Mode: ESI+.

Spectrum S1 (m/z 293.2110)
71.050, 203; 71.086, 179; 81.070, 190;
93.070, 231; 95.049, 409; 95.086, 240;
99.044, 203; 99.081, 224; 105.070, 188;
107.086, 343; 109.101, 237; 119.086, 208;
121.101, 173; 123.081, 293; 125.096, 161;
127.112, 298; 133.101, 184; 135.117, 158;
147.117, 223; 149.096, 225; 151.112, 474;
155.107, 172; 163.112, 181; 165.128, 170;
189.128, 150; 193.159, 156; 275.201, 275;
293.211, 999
The ion is C18H29O3+. (p = 1.00). Retention time: 4.1 min.

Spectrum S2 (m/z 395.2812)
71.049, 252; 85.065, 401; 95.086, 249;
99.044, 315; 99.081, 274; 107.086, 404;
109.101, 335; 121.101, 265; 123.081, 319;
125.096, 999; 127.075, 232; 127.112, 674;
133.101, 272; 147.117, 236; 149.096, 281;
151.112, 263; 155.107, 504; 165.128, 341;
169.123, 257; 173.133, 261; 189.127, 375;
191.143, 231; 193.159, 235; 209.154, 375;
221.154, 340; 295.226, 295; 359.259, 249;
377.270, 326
The ion is C23H39O5+. (p = 0.98). Retention time: 4.1 min.

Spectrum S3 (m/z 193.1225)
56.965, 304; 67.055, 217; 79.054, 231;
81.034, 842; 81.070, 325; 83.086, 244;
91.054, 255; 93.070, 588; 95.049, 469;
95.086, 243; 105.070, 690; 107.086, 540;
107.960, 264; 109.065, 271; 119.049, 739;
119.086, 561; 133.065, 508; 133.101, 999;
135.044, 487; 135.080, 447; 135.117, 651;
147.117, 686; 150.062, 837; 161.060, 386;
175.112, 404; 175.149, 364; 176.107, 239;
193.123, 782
The ion is C12H17O2+. (p = 1.00). Retention time: 4.1 min.

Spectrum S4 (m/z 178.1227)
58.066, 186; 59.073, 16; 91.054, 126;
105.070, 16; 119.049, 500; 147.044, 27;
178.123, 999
The ion is C11H16NO+. (p = 1.00). Retention time: 4.1 min.
Structure candidates for C11H16NO [M]+, most likely first: (2-formylphenyl)methyl-trimethylazanium, C[N+](C)(C)Cc1ccccc1C=O 16%; trimethyl(phenacyl)azanium, C[N+](C)(C)CC(=O)c1ccccc1 9%; (3-formylphenyl)methyl-trimethylazanium, C[N+](C)(C)Cc1cccc(C=O)c1 6%; other 69%

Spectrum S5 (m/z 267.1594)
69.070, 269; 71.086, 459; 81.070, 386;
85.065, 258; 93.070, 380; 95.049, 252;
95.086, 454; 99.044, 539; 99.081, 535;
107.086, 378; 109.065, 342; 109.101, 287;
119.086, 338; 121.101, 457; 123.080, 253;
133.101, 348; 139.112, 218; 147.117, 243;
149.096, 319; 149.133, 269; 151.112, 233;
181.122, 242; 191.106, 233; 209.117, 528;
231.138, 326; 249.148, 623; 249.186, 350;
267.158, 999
The ion is C15H23O4+. (p = 1.00). Retention time: 4.1 min.
Structure candidates, most likely first: CC1=COC2OC3(C)CCC4C(C)CCC1C24OO3 as [M+H]+ 8%; Dihydroartemisinin, CC1CCC2C(C)C(O)OC3OC4(C)CCC1C32OO4 as [M+H-H2O]+ 6%; other 86%

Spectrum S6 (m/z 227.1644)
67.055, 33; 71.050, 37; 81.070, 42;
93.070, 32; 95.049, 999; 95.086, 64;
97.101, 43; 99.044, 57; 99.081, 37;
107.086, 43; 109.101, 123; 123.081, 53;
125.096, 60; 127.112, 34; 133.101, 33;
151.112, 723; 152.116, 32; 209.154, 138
Likely formula C13H22O3 ([M+H]+, ion C13H23O3+). (p = 0.93). Retention time: 4.1 min.
Structure candidates for C13H22O3 [M+H]+, most likely first: tridecane-2,5,8-trione, CCCCCC(=O)CCC(=O)CCC(C)=O 10%; other 90%

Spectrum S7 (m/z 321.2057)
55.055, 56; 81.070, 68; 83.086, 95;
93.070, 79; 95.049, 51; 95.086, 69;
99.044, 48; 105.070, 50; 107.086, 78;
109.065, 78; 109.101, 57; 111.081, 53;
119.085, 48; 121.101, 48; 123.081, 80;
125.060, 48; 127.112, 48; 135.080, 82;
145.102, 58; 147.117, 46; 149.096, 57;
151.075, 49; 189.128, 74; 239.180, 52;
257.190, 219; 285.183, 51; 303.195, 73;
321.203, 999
No annotation. Retention time: 4.2 min.

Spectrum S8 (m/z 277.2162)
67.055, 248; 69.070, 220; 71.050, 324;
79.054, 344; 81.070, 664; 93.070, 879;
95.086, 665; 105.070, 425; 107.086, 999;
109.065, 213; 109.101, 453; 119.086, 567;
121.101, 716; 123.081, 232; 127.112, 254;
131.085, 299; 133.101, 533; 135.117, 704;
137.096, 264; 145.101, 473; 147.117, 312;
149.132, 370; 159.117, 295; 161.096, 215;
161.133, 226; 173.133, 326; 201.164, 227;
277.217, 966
The ion is C18H29O2+. (p = 1.00). Retention time: 4.2 min.

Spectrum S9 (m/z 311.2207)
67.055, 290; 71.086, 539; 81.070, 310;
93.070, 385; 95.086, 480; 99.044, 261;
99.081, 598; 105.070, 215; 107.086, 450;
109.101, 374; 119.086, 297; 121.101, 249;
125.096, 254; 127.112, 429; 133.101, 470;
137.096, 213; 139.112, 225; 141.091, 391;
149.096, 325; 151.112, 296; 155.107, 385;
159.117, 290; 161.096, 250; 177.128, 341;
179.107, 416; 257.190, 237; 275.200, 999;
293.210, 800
The ion is C18H31O4+. (p = 1.00). Retention time: 4.2 min.

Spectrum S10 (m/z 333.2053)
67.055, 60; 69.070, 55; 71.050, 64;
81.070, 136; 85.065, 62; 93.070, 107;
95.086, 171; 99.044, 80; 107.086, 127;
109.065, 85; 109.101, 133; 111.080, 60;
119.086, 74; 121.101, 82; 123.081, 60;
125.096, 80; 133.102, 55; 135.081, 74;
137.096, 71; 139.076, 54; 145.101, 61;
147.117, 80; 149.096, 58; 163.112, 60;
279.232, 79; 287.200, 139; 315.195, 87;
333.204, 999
The ion is C18H30NaO4+. This ion alone may not settle the call. (p = 0.93). Retention time: 4.2 min.

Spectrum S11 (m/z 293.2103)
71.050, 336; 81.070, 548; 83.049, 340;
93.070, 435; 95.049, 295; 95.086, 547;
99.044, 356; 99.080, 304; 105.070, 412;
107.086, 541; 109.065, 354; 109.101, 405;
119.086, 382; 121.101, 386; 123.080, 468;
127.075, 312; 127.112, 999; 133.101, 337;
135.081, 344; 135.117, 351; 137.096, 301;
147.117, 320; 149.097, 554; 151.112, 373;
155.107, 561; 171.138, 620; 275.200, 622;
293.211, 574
The ion is C18H29O3+. Class: Fatty Acyls. (p = 1.00). Retention time: 4.3 min.

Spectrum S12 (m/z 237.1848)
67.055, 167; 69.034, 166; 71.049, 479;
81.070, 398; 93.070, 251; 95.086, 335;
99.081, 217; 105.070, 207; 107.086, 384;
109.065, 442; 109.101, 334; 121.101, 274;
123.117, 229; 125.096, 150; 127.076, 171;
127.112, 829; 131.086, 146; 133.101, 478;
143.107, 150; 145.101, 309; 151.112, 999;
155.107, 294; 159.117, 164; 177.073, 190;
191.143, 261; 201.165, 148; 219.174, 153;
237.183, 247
The ion is C15H25O2+. (p = 1.00). Retention time: 4.3 min.

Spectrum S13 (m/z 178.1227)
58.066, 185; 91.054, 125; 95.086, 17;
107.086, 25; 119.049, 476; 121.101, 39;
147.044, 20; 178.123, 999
The ion is C11H16NO+. (p = 1.00). Retention time: 4.3 min.
Structure candidates for C11H16NO [M]+, most likely first: (2-formylphenyl)methyl-trimethylazanium, C[N+](C)(C)Cc1ccccc1C=O 16%; trimethyl(phenacyl)azanium, C[N+](C)(C)CC(=O)c1ccccc1 9%; (3-formylphenyl)methyl-trimethylazanium, C[N+](C)(C)Cc1cccc(C=O)c1 6%; other 69%

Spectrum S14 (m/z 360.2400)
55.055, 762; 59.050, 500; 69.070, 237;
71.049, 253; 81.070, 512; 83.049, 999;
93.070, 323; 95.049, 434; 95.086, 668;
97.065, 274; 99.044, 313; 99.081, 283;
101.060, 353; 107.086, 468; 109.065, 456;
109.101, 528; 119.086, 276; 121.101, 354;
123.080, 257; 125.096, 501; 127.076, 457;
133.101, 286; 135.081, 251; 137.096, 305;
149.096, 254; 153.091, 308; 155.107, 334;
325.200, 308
Likely formula C18H30O6 ([M+NH4]+, ion C18H34NO6+). (p = 0.95). Retention time: 4.3 min.

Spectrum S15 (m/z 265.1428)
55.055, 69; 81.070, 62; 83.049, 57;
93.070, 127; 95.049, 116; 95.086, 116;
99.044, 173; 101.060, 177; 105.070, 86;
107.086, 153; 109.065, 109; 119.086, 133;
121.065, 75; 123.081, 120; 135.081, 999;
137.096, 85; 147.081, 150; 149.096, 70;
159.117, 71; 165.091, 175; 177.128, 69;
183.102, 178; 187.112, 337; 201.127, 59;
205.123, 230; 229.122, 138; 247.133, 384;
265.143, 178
The ion is C15H21O4+. (p = 1.00). Retention time: 4.4 min.

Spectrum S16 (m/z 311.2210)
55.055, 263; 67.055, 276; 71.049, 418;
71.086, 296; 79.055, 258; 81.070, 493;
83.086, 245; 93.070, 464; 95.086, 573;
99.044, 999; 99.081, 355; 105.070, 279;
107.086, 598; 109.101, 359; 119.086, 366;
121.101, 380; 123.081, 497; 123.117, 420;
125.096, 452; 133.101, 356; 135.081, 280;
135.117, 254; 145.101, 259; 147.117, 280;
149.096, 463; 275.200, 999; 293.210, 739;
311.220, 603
Formula only (level 4): ion C18H31O4+; adduct uncertain. Retention time: 4.4 min.

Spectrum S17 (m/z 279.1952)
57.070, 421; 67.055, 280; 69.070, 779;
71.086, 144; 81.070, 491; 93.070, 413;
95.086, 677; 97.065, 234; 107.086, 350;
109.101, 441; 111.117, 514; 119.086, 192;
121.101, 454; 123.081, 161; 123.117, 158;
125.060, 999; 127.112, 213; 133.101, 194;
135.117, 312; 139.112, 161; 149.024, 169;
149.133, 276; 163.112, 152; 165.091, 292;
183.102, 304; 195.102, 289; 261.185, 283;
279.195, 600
The ion is C17H27O3+. (p = 0.99). Retention time: 4.6 min.

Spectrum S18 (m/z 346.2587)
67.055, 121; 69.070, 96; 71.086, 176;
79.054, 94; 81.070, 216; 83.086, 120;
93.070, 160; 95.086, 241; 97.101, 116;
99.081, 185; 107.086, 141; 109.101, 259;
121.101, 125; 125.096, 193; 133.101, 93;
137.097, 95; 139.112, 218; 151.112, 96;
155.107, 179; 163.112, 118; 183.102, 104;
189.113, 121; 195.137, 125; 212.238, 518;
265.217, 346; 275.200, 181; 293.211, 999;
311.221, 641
The ion is C18H36NO5+. (p = 1.00). Retention time: 4.6 min.

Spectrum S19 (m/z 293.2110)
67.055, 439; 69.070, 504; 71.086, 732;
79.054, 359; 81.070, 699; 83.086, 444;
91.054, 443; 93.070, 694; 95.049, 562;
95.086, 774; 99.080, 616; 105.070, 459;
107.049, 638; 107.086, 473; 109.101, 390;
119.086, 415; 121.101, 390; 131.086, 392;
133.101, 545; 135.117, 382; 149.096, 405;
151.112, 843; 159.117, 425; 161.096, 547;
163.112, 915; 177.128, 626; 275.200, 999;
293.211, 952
The ion is C18H29O3+. (p = 1.00). Retention time: 4.6 min.

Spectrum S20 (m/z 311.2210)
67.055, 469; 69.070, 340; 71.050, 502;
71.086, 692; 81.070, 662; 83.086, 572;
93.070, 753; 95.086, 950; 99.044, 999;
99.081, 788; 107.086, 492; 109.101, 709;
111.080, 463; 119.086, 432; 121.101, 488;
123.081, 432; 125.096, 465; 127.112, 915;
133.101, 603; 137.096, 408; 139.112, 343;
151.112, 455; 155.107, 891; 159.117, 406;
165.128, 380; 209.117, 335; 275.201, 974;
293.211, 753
The ion is C18H31O4+. (p = 1.00). Retention time: 4.6 min.

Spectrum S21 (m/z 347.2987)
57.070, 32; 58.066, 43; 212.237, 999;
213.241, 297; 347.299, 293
No annotation. Retention time: 4.6 min.

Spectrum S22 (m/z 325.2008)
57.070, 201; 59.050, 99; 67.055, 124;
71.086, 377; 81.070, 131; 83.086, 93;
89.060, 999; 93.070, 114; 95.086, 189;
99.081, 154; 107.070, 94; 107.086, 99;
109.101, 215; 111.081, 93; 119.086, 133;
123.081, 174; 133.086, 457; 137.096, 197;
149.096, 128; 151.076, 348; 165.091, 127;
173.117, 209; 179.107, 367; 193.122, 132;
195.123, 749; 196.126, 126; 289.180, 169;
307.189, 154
The ion is C18H29O5+. (p = 0.99). Retention time: 4.7 min.

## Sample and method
Source: Homo sapiens
MS platform: Q Exactive
Sample metadata: material: vagina; method: C18 positive ESI, Q Exactive; extract: ethanol-water (9:1); clinical group: healthy
Title: Amerindians UrbanizationGradient
